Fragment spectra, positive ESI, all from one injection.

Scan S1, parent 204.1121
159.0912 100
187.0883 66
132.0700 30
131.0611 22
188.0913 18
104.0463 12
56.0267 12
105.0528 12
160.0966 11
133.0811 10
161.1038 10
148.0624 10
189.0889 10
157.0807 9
Ion C11H14N3O+, likely [M+H]+ of C11H13N3O; structure open. (p = 0.94). It comes off at 0.8 min.
Annotated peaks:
  131.0611: C8H7N2+
  159.0912: C10H11N2+
  187.0883: C11H11N2O+

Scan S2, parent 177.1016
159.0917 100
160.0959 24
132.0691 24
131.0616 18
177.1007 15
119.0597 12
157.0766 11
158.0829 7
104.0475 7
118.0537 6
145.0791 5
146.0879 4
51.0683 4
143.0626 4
Ion C10H13N2O+, likely [M+H]+ of C10H12N2O; structure open. (p = 0.88). It comes off at 0.8 min.
Chance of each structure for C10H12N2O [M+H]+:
  3-(1H-benzimidazol-2-yl)propan-1-ol, OCCCc1nc2ccccc2[nH]1 (0.45)
  something else (0.55)
Annotated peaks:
  119.0597: C7H7N2+
  131.0616: C8H7N2+
  159.0917: C10H11N2+
  177.1007: C10H13N2O+ precursor

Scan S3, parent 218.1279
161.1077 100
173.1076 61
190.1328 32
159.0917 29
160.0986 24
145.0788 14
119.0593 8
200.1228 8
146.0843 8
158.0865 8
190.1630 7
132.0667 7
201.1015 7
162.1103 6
Best ion formula, uncertain: C12H16N3O+. (p = 0.69). It comes off at 1.1 min.
Annotated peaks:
  119.0593: C7H7N2+
  159.0917: C10H11N2+
  161.1077: C10H13N2+
  173.1076: C11H13N2+
  190.1328: C11H16N3+
  201.1015: C12H13N2O+

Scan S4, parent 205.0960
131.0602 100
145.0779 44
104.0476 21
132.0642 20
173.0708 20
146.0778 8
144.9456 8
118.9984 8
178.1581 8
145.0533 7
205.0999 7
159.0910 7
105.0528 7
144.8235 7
Ion C11H13N2O2+, likely [M+H]+ of C11H12N2O2; structure open. (p = 0.94). It comes off at 1.6 min.
Annotated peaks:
  104.0476: C7H6N+
  131.0602: C8H7N2+
  145.0779: C9H9N2+
  159.0910: C10H11N2+
  173.0708: C10H9N2O+

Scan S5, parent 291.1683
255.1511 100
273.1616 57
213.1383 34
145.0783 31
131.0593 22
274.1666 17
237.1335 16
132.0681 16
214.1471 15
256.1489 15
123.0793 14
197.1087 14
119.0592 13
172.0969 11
Ion C16H23N2O3+, likely [M+H]+ of C16H22N2O3; structure open. (p = 0.83). It comes off at 2.6 min.
Annotated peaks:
  119.0592: C7H7N2+
  123.0793: C8H11O+
  131.0593: C8H7N2+
  172.0969: C8H14NO3+
  197.1087: C13H13N2+
  213.1383: C14H17N2+
  255.1511: C16H19N2O+
  273.1616: C16H21N2O2+

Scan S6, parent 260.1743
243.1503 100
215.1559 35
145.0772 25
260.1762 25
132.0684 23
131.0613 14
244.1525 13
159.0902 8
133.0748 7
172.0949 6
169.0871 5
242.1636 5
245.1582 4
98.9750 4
Ion C15H22N3O+, likely [M+H]+ of C15H21N3O; structure open. (p = 0.96). It comes off at 3.0 min.
Chance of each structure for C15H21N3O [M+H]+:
  NC(=O)CCCCCCCc1nc2ccccc2[nH]1 (in silico) (0.18)
  something else (0.82)
Annotated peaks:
  131.0613: C8H7N2+
  133.0748: C8H9N2+
  145.0772: C9H9N2+
  159.0902: C10H11N2+
  215.1559: C14H19N2+
  242.1636: C15H20N3+
  243.1503: C15H19N2O+
  260.1762: C15H22N3O+ precursor

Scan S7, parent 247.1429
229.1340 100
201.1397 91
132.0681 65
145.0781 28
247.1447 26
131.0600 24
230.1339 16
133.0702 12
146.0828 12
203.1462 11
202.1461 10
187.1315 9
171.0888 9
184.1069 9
Composition C14H19N2O2+; not identified further. (p = 1.00). It comes off at 3.1 min.
Annotated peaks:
  131.0600: C8H7N2+
  201.1397: C13H17N2+
  229.1340: C14H17N2O+
  247.1447: C14H19N2O2+ precursor

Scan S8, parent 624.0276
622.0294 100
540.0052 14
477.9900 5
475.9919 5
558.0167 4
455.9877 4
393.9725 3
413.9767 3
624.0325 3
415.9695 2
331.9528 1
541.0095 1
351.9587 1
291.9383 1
Not annotated. It comes off at 3.2 min.

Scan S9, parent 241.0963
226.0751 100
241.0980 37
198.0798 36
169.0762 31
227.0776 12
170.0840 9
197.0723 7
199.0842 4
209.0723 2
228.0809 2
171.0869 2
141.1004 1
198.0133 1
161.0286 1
Ion C14H13N2O2+, likely [M+H]+ of C14H12N2O2; structure open. (p = 0.99). It comes off at 3.2 min.
Chance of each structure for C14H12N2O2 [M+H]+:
  2-(1H-benzimidazol-2-yl)-6-methoxyphenol, COc1cccc(-c2nc3ccccc3[nH]2)c1O (0.22)
  4-(1H-benzimidazol-2-yl)-2-methoxyphenol, COc1cc(-c2nc3ccccc3[nH]2)ccc1O (0.12)
  something else (0.66)
Annotated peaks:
  169.0762: C11H9N2+
  197.0723: C12H9N2O+
  241.0980: C14H13N2O2+ precursor

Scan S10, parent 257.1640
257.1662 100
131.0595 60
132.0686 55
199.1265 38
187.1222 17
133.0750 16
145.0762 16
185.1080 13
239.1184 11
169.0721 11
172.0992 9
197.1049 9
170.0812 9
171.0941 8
Ion C16H21N2O+, likely [M+H]+ of C16H20N2O; structure open. (p = 0.94). It comes off at 3.3 min.
Annotated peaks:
  131.0595: C8H7N2+
  133.0750: C8H9N2+
  145.0762: C9H9N2+
  185.1080: C12H13N2+
  187.1222: C12H15N2+
  257.1662: C16H21N2O+ precursor

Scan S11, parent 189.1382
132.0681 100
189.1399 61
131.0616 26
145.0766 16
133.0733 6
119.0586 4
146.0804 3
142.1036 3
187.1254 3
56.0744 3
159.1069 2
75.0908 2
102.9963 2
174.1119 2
Ion C12H17N2+, likely [M+H]+ of C12H16N2; structure open. (p = 0.97). It comes off at 3.4 min.
Chance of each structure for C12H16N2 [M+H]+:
  2-pentyl-1H-benzimidazole, CCCCCc1nc2ccccc2[nH]1 (0.30)
  2-(3-methylbutyl)-1H-benzimidazole, CC(C)CCc1nc2ccccc2[nH]1 (0.06)
  something else (0.64)
Annotated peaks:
  119.0586: C7H7N2+
  131.0616: C8H7N2+
  145.0766: C9H9N2+
  189.1399: C12H17N2+ precursor

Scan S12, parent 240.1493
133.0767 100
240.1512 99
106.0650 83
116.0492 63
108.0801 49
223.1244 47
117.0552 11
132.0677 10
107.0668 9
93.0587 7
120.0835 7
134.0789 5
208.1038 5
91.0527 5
C15H17N3, seen as [M+H]+. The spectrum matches Ditolylguanidine, Cc1ccccc1N=C(N)Nc1ccccc1C (MSI level 2). It comes off at 3.5 min.
Annotated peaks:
  91.0527: C7H7+ (*c1ccccc1C)
  106.0650: C7H8N+ (*Nc1ccccc1C)
  108.0801: C7H10N+ (*Nc1ccccc1C)
  116.0492: C8H6N+
  133.0767: C8H9N2+ (*C(N)=Nc1ccccc1C)
  223.1244: C15H15N2+
  240.1512: C15H18N3+ precursor

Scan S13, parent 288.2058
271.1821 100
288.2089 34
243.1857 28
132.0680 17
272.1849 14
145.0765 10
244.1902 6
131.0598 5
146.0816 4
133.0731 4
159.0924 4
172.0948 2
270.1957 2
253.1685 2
Ion C17H26N3O+, likely [M+H]+ of C17H25N3O; structure open. (p = 0.98). It comes off at 3.6 min.
Chance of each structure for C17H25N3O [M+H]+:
  NC(=O)CCCCCCCCCc1nc2ccccc2[nH]1 (in silico) (0.14)
  something else (0.86)
Annotated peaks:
  131.0598: C8H7N2+
  145.0765: C9H9N2+
  243.1857: C16H23N2+
  271.1821: C17H23N2O+
  288.2089: C17H26N3O+ precursor

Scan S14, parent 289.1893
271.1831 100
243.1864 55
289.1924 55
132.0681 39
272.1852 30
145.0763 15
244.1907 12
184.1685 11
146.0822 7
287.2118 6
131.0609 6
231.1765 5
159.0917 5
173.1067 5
Ion C17H25N2O2+, likely [M+H]+ of C17H24N2O2; structure open. (p = 0.97). It comes off at 4.0 min.
Chance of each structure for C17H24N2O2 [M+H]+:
  O=C(O)CCCCCCCCCc1nc2ccccc2[nH]1 (in silico) (0.19)
  something else (0.81)
Annotated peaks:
  131.0609: C8H7N2+
  145.0763: C9H9N2+
  159.0917: C10H11N2+
  173.1067: C11H13N2+
  184.1685: C11H22NO+
  231.1765: C16H23O+
  243.1864: C16H23N2+
  271.1831: C17H23N2O+
  289.1924: C17H25N2O2+ precursor

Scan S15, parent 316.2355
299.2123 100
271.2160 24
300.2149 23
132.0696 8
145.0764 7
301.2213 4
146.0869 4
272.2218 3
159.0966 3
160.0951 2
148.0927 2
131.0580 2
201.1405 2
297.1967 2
Ion C19H30N3O+, likely [M+H]+ of C19H29N3O; structure open. (p = 0.97). It comes off at 4.2 min.
Chance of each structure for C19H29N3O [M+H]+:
  NC(=O)CCCCCCCCCCCc1nc2ccccc2[nH]1 (in silico) (0.21)
  something else (0.79)
Annotated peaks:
  145.0764: C9H9N2+
  271.2160: C18H27N2+
  299.2123: C19H27N2O+

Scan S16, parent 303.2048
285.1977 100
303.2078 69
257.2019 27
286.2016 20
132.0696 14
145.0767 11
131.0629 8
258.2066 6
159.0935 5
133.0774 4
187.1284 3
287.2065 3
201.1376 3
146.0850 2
Ion C18H27N2O2+, likely [M+H]+ of C18H26N2O2; structure open. (p = 0.98). It comes off at 4.3 min.
Chance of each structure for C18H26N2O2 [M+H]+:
  O=C(O)CCCCCCCCCCc1nc2ccccc2[nH]1 (in silico) (0.22)
  something else (0.78)
Annotated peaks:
  145.0767: C9H9N2+
  159.0935: C10H11N2+
  257.2019: C17H25N2+
  285.1977: C18H25N2O+
  303.2078: C18H27N2O2+ precursor

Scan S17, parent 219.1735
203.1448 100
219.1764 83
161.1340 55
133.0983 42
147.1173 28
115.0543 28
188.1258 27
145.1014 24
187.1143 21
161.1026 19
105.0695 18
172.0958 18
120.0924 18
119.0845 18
Composition C15H23O+; not identified further. (p = 0.97). It comes off at 4.4 min.
Annotated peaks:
  105.0695: C8H9+
  115.0543: C9H7+
  119.0845: C9H11+
  145.1014: C11H13+
  147.1173: C11H15+
  161.1340: C12H17+
  203.1448: C14H19O+
  219.1764: C15H23O+ precursor

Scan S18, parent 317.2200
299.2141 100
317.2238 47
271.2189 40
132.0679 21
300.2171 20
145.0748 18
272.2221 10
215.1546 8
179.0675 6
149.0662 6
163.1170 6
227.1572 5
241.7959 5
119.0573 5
Ion C19H29N2O2+, likely [M+H]+ of C19H28N2O2; structure open. (p = 0.92). It comes off at 4.6 min.
Chance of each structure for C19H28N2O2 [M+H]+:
  O=C(O)CCCCCCCCCCCc1nc2ccccc2[nH]1 (in silico) (0.22)
  something else (0.78)
Annotated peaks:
  145.0748: C9H9N2+
  215.1546: C14H19N2+
  271.2189: C18H27N2+
  299.2141: C19H27N2O+
  317.2238: C19H29N2O2+ precursor

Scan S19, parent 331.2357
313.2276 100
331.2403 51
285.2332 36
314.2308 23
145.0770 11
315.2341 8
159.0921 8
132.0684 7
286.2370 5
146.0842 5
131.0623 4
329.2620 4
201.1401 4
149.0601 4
Ion C20H31N2O2+, likely [M+H]+ of C20H30N2O2; structure open. (p = 0.92). It comes off at 4.9 min.
Chance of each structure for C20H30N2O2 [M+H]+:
  O=C(O)CCCCCCCCCCCCc1nc2ccccc2[nH]1 (in silico) (0.16)
  something else (0.84)
Annotated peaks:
  145.0770: C9H9N2+
  159.0921: C10H11N2+
  285.2332: C19H29N2+
  313.2276: C20H29N2O+
  331.2403: C20H31N2O2+ precursor

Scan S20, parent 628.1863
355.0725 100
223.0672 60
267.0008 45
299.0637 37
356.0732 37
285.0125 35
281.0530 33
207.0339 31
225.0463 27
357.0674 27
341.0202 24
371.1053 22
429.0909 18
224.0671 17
Level 4: C27H34NO16+. It comes off at 9.8 min.
Annotated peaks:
  355.0725: C8H19O15+
  357.0674: C11H17O13+

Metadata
Instrument: impact
Sample metadata: material: sea surface water; method: injection 20 uL; extract: carbon solid-phase filter
Dataset: CAICE CARB C18 Aerosol Headspace Samples Maxis Impact LCMS Runs
